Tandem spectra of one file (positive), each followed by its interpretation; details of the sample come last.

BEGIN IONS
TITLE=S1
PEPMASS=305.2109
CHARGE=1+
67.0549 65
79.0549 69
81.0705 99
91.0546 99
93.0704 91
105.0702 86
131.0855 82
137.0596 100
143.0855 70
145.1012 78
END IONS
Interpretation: The ion is C19H29O3+. CE 27.5.
Peak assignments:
  67.0549 C5H7+
  79.0549 C6H7+
  81.0705 C6H9+
  91.0546 C7H7+
  93.0704 C7H9+
  105.0702 C8H9+
  131.0855 C10H11+
  137.0596 C8H9O2+
  143.0855 C11H11+
  145.1012 C11H13+

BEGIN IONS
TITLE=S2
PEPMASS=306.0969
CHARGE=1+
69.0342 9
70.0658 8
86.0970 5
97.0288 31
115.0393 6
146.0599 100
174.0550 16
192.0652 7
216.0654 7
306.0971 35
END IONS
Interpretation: The ion is C15H16NO6+. CE 27.5.
Peak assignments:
  69.0342 C4H5O+
  70.0658 C4H8N+
  97.0288 C5H5O2+
  115.0393 C5H7O3+
  146.0599 C9H8NO+
  174.0550 C10H8NO2+
  192.0652 C10H10NO3+
  216.0654 C12H10NO3+ (C3H6O3 lost)
  306.0971 precursor

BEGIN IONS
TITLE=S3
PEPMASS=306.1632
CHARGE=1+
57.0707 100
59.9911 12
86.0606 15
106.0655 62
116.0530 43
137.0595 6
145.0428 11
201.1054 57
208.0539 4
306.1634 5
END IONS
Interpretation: [M+H]+ of buprofezin (C16H23N3OS); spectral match. CC(C)N1C(=O)N(c2ccccc2)CSC1=NC(C)(C)C. CE 27.5.
Peak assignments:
  57.0707 C4H9+ (*C(C)(C)C)
  59.9911 CH2NS+
  86.0606 C4H8NO+
  106.0655 C7H8N+
  116.0530 C5H10NS+
  145.0428 C5H9N2OS+
  201.1054 C9H17N2OS+
  208.0539 C9H10N3OS+ (C7H14 lost)
  306.1634 precursor

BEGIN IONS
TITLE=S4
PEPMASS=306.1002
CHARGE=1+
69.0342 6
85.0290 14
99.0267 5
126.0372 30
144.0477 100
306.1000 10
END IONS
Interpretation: Likely formula C12H19NO6S ([M+H]+, ion C12H20NO6S+). CE 27.5.
Peak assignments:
  69.0342 C4H5O+
  85.0290 C4H5O2+
  99.0267 C5H7S+
  126.0372 C6H8NS+
  144.0477 C6H10NOS+
  306.1000 precursor
Ranked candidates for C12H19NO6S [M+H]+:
  0.21 Cc1ncsc1CCOC1OC(CO)C(O)C(O)C1O (in silico)
  0.03 Cc1csc(CCOC2OC(CO)C(O)C(O)C2O)n1
  0.76 other

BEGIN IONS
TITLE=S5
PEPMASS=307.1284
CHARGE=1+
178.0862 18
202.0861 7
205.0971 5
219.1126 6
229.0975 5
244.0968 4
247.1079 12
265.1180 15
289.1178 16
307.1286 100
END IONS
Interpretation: The ion is C15H19N2O5+. CE 27.5.
Peak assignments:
  178.0862 C10H12NO2+
  202.0861 C12H12NO2+
  205.0971 C11H13N2O2+
  219.1126 C12H15N2O2+ (C3H4O3 lost)
  229.0975 C13H13N2O2+ (C2H6O3 lost)
  244.0968 C14H14NO3+ (CH5NO2 lost)
  247.1079 C13H15N2O3+ (C2H4O2 lost)
  265.1180 C13H17N2O4+ (C2H2O lost)
  307.1286 precursor

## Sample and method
Study organism: Passiflora edulis
Mass spectrometer: Q Exactive
Project: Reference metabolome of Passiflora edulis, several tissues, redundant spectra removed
